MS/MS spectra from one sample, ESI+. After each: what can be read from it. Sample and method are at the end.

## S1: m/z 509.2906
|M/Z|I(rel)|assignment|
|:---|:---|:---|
|85.036|230||
|126.028|364||
|144.108|111||
|177.169|94||
|195.180|69||
|259.195|281||
|297.209|152|C17H29O4+|
|330.177|143|C16H28NO4S+|
|348.187|93|C16H30NO5S+|
|383.293|134|C21H39N2O4+|
|384.278|826|C21H38NO5+|
|385.281|216||
|507.274|55||
|509.291|999|precursor|
-> Likely formula C23H44N2O8S ([M+H]+, ion C23H45N2O8S+). Estimated probability 0.95. Elutes at 4.3 min.
Candidates for C23H44N2O8S [M+H]+, with the chance of each: C[N+](C)(C)CC(CC(=O)[O-])OC(=O)CCCCCCCCCCCCC(=O)NCCS(=O)(=O)O (in silico), p=0.22; other, p=0.78

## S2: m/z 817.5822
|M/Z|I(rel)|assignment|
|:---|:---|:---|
|207.142|20||
|247.173|47|C16H23O2+|
|261.189|51|C17H25O2+|
|337.256|24||
|353.250|22||
|355.266|289|C24H35O2+|
|356.269|79||
|371.261|37||
|373.277|999|C24H37O3+|
|374.280|290||
|375.283|35||
|391.287|20||
-> Ion formula probably C48H81O10+. Estimated probability 0.72. Elutes at 4.9 min.
Candidates for C24H40O5 [2M+H]+, with the chance of each: cholic acid, CC(CCC(=O)O)C1CCC2C3C(O)CC4CC(O)CCC4(C)C3CC(O)C12C, p=0.30; other, p=0.70

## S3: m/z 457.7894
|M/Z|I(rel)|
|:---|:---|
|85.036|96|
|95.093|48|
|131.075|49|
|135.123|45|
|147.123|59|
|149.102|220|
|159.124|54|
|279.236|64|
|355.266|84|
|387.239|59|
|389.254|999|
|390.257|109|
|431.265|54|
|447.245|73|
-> Unassigned. Elutes at 5.0 min.

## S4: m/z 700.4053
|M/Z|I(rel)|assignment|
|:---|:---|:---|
|100.119|174||
|157.139|999|C10H18F+|
|158.145|121||
|185.133|666||
|186.136|141||
|187.112|177||
|208.066|155||
|284.201|265||
|337.257|121||
|355.267|191|C24H35O2+|
|385.250|111||
|462.271|416||
|547.292|134|C35H36FN4O+|
|658.354|174|C41H45FN5O2+ loss of C3H6|
-> Best formula C44H50FN5O2 as [M+H]+; not identified further. Elutes at 5.2 min.

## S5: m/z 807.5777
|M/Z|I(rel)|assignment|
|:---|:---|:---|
|357.283|221|C24H37O2+|
|358.286|65||
|413.270|135||
|414.273|37||
|415.285|999||
|416.289|295||
|417.292|41||
|433.295|165||
|434.298|46||
|449.261|31||
|608.423|58||
|608.926|61||
|609.427|25||
|805.534|29||
-> The ion is C48H80NaO8+. Class: Steroids and steroid derivatives. Estimated probability 1.00. Elutes at 6.2 min.

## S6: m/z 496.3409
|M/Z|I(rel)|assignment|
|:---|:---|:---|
|86.104|34||
|104.113|219||
|125.006|80||
|184.078|999|C12H10NO+|
|185.082|58||
|258.116|34||
|313.274|42|C19H37O3+|
|335.191|30||
|367.219|64||
|385.223|22||
|478.333|45|C24H49NO6P+ loss of H2O|
|493.293|22||
|494.329|21||
|496.338|194|precursor|
-> The ion is C24H51NO7P+. Estimated probability 0.99. Elutes at 6.7 min.

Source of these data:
Organism: Mus musculus
MS platform: impact
Study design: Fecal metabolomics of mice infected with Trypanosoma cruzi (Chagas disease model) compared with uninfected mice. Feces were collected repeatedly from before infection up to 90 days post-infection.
Sample metadata: health: Chagas disease (infected); latitude and longitude as deposited: 32.84 N, 117.26 W; method: LC-MS C18 positive ESI, maXis Impact; time: day 24 post-infection; material: feces; extract: 50% methanol; infection phase: post; treatment: Trypanosoma cruzi infection (CL+Luc)
